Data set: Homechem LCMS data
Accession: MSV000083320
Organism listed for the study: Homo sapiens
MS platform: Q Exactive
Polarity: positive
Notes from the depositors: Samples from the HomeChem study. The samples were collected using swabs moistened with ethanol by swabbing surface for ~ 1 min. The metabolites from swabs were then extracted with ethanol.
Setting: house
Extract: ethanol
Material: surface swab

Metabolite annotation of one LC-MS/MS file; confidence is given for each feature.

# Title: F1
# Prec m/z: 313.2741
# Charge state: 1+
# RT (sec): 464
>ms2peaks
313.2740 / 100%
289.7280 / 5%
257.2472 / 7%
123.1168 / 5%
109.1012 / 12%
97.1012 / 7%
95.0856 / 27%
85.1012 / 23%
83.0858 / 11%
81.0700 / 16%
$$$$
Ion formula C19H37O3+; adduct and structure open. Class: Glycerolipids.
Peak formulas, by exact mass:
- 313.2740 = precursor
- 257.2472 = C16H33O2+ (loss of C3H4O)
- 123.1168 = C9H15+
- 109.1012 = C8H13+
- 97.1012 = C7H13+
- 95.0856 = C7H11+
- 85.1012 = C6H13+
- 83.0858 = C6H11+
- 81.0700 = C6H9+

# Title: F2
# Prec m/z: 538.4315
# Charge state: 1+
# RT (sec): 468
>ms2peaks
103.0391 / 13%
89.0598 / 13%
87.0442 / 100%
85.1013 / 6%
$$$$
Ion C28H60NO8+, likely [M+NH4]+ of C28H56O8; structure open. Class: Carboxylic acids and derivatives.
Peak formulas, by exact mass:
- 103.0391 = C4H7O3+
- 87.0442 = C4H7O2+
- 85.1013 = C6H13+
Possible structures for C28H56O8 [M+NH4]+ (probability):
- CCCCCCCCCCCCCCOCCOCCOCCOCCOCCOCCOC(C)=O (in silico), p=15%
- CCCCCCCCCCCCCCCCOCCOCCOCCOCCOCCOCC(=O)O, p=5%
- CCCCCCCCCCCCCCOCCOCCOCCOCCOCCOCCC(=O)OC (in silico), p=4%
- something else, p=76%

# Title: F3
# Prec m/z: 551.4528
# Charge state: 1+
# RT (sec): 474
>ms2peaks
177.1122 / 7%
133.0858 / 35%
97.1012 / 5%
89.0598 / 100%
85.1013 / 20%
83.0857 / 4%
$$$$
Ion formula C30H63O8+; adduct and structure open. Class: Organooxygen compounds.
Peak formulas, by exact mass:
- 97.1012 = C7H13+
- 85.1013 = C6H13+
- 83.0857 = C6H11+

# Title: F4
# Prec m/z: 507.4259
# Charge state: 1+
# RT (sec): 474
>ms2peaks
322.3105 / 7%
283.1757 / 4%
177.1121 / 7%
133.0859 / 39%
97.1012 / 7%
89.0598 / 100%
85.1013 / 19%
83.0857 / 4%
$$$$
Ion C28H59O7+, likely [M+H]+ of C28H58O7; structure open.
Peak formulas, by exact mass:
- 283.1757 = C12H27O7+
- 97.1012 = C7H13+
- 85.1013 = C6H13+
- 83.0857 = C6H11+
Possible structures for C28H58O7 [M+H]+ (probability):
- CCCCCCCCCCCCCCCCOCCOCCOCCOCCOCCOCCO, p=44%
- something else, p=56%

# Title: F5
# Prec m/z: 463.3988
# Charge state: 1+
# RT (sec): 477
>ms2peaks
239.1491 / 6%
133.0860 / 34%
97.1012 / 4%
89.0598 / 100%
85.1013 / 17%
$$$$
Ion formula C26H55O6+; adduct and structure open. Class: Organooxygen compounds.
Peak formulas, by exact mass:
- 239.1491 = C10H23O6+
- 97.1012 = C7H13+
- 85.1013 = C6H13+

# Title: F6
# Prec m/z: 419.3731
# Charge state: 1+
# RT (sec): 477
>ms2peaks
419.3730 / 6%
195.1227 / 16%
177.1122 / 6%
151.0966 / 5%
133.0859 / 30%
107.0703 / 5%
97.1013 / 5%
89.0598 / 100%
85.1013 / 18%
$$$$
Ion formula C24H51O5+; adduct and structure open. Class: Organooxygen compounds.
Peak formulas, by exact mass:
- 419.3730 = precursor
- 195.1227 = C8H19O5+
- 151.0966 = C6H15O4+
- 107.0703 = C4H11O3+
- 97.1013 = C7H13+
- 85.1013 = C6H13+

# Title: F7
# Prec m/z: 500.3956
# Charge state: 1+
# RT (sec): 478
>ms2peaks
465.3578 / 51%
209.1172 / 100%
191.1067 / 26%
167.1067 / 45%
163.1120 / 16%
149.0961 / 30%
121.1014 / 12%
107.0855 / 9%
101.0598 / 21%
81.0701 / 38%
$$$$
Ion C28H54NO6+, likely [M+NH4]+ of C28H50O6; structure open.
Peak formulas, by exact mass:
- 465.3578 = C28H49O5+ (loss of H2O + NH3)
- 209.1172 = C12H17O3+
- 191.1067 = C12H15O2+
- 167.1067 = C10H15O2+
- 163.1120 = C11H15O+
- 149.0961 = C10H13O+
- 121.1014 = C9H13+
- 107.0855 = C8H11+
- 101.0598 = C5H9O2+
- 81.0701 = C6H9+

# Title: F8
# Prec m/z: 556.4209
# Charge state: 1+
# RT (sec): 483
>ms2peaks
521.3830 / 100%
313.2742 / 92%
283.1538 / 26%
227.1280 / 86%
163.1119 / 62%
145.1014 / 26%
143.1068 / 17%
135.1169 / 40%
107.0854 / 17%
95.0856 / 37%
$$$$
Ion C31H58NO7+, likely [M+NH4]+ of C31H54O7; structure open. Class: Glycerolipids.
Peak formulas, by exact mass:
- 521.3830 = C31H53O6+ (loss of H2O + NH3)
- 313.2742 = C19H37O3+
- 283.1538 = C15H23O5+
- 227.1280 = C12H19O4+
- 163.1119 = C11H15O+
- 145.1014 = C11H13+
- 143.1068 = C8H15O2+
- 135.1169 = C10H15+
- 107.0854 = C8H11+
- 95.0856 = C7H11+

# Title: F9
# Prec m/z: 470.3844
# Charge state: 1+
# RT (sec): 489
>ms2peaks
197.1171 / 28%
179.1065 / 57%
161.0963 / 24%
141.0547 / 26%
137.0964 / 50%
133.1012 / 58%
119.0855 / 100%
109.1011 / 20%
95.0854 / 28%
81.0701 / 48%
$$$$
Tentative composition C27H52NO5+.
Peak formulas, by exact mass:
- 197.1171 = C11H17O3+
- 179.1065 = C11H15O2+
- 161.0963 = C11H13O+
- 141.0547 = C7H9O3+
- 137.0964 = C9H13O+
- 133.1012 = C10H13+
- 119.0855 = C9H11+
- 109.1011 = C8H13+
- 95.0854 = C7H11+
- 81.0701 = C6H9+

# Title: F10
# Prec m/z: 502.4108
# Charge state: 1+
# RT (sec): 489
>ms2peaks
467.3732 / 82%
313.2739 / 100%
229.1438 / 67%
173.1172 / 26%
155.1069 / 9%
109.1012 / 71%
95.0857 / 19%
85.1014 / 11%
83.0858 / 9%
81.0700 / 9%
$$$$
Tentative composition C28H56NO6+.
Peak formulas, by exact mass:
- 467.3732 = C28H51O5+ (loss of H2O + NH3)
- 313.2739 = C19H37O3+
- 229.1438 = C12H21O4+
- 173.1172 = C9H17O3+
- 155.1069 = C9H15O2+
- 109.1012 = C8H13+
- 95.0857 = C7H11+
- 85.1014 = C6H13+
- 83.0858 = C6H11+
- 81.0700 = C6H9+

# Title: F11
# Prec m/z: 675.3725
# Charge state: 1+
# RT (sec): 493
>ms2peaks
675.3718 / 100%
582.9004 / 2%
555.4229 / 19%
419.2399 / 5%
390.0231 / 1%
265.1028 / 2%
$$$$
No confident match or formula.

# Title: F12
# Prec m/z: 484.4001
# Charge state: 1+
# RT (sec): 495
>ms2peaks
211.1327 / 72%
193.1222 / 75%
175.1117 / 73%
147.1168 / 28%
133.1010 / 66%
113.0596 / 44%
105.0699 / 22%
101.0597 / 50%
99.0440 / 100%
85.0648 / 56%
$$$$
Ion formula C28H54NO5+; adduct and structure open.
Peak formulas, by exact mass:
- 211.1327 = C12H19O3+
- 193.1222 = C12H17O2+
- 175.1117 = C12H15O+
- 147.1168 = C11H15+
- 133.1010 = C10H13+
- 113.0596 = C6H9O2+
- 105.0699 = C8H9+
- 101.0597 = C5H9O2+
- 99.0440 = C5H7O2+
- 85.0648 = C5H9O+

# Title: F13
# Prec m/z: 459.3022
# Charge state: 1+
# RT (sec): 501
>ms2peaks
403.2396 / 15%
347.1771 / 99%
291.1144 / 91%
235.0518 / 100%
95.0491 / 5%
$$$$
Ion C28H44O3P+, likely [M+H]+ of C28H43O3P; structure open.
Peak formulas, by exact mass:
- 403.2396 = C24H36O3P+ (loss of C4H8)
- 347.1771 = C20H28O3P+
- 291.1144 = C16H20O3P+
- 235.0518 = C12H12O3P+
Possible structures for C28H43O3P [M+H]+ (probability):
- bis(2,4-ditert-butylphenyl) hydrogen phosphite, CC(C)(C)c1ccc(OP(O)Oc2ccc(C(C)(C)C)cc2C(C)(C)C)c(C(C)(C)C)c1, p=49%
- bis(3,5-ditert-butylphenyl) hydrogen phosphite, CC(C)(C)c1cc(OP(O)Oc2cc(C(C)(C)C)cc(C(C)(C)C)c2)cc(C(C)(C)C)c1, p=3%
- bis(3,4-ditert-butylphenyl) hydrogen phosphite, CC(C)(C)c1ccc(OP(O)Oc2ccc(C(C)(C)C)c(C(C)(C)C)c2)cc1C(C)(C)C, p=3%
- something else, p=45%

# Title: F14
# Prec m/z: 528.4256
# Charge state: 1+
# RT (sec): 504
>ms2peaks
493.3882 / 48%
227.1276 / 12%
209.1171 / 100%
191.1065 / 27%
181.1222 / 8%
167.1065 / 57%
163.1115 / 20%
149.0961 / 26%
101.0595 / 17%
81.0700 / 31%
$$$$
Ion formula C30H58NO6+; adduct and structure open.
Peak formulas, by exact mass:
- 493.3882 = C30H53O5+ (loss of H2O + NH3)
- 227.1276 = C12H19O4+
- 209.1171 = C12H17O3+
- 191.1065 = C12H15O2+
- 181.1222 = C11H17O2+
- 167.1065 = C10H15O2+
- 163.1115 = C11H15O+
- 149.0961 = C10H13O+
- 101.0595 = C5H9O2+
- 81.0700 = C6H9+

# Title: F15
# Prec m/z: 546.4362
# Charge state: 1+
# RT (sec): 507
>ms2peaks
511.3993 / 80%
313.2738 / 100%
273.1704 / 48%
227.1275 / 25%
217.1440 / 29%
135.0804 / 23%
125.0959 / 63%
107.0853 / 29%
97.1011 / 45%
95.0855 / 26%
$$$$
Ion C30H60NO7+, likely [M+NH4]+ of C30H56O7; structure open.
Peak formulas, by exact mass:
- 511.3993 = C30H55O6+ (loss of H2O + NH3)
- 313.2738 = C19H37O3+
- 273.1704 = C14H25O5+
- 227.1275 = C12H19O4+
- 217.1440 = C11H21O4+
- 135.0804 = C9H11O+
- 125.0959 = C8H13O+
- 107.0853 = C8H11+
- 97.1011 = C7H13+
- 95.0855 = C7H11+
Possible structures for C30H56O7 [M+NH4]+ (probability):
- CCCCCCCCCCCCCCCC(=O)OCC(CO)OC(=O)CCCCCCCC(=O)OCC (in silico), p=6%
- CCCCCCCCCCCCCCCC(=O)OC(CO)COC(=O)CCCCCCCC(=O)OCC (in silico), p=6%
- CCCCCCCCCCCCCCCC(=O)OCC(O)COC(=O)CCCCCCCC(=O)OCC (in silico), p=4%
- something else, p=84%

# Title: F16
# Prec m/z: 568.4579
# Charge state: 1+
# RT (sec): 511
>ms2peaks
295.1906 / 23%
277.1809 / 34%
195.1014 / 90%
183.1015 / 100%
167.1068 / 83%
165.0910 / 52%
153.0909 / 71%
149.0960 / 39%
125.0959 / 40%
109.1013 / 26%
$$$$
Ion C33H62NO6+, likely [M+NH4]+ of C33H58O6; structure open.
Peak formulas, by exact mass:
- 295.1906 = C17H27O4+
- 195.1014 = C11H15O3+
- 183.1015 = C10H15O3+
- 167.1068 = C10H15O2+
- 165.0910 = C10H13O2+
- 153.0909 = C9H13O2+
- 149.0960 = C10H13O+
- 125.0959 = C8H13O+
- 109.1013 = C8H13+

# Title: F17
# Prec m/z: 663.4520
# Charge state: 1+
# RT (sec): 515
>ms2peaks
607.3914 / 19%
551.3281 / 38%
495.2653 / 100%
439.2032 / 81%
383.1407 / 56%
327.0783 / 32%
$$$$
Unknown.

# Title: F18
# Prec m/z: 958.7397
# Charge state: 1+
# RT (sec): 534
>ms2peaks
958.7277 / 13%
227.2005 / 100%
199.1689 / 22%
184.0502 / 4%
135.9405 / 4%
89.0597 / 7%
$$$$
Unassigned.

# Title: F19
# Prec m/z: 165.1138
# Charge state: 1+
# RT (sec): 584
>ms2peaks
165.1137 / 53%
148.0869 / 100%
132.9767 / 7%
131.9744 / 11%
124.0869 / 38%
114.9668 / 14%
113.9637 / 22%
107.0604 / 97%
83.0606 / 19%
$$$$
Ion formula C8H13N4+; adduct and structure open.
Peak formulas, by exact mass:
- 165.1137 = precursor
- 148.0869 = C8H10N3+ (loss of NH3)
- 124.0869 = C6H10N3+ (loss of C2H3N)
- 107.0604 = C6H7N2+ (loss of C2H6N2)
- 83.0606 = C4H7N2+ (loss of C4H6N2)

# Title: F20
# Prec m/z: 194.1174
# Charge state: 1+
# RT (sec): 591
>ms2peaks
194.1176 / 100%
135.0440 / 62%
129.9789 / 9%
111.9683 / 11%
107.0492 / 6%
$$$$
Ion formula C11H16NO2+; adduct and structure open.
Peak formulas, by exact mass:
- 194.1176 = precursor
- 135.0440 = C8H7O2+ (loss of C3H9N)
- 107.0492 = C7H7O+ (loss of C4H9NO)
Possible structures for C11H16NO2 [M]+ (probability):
- (4-carboxyphenyl)methyl-trimethylazanium, C[N+](C)(C)Cc1ccc(C(=O)O)cc1, p=32%
- something else, p=68%
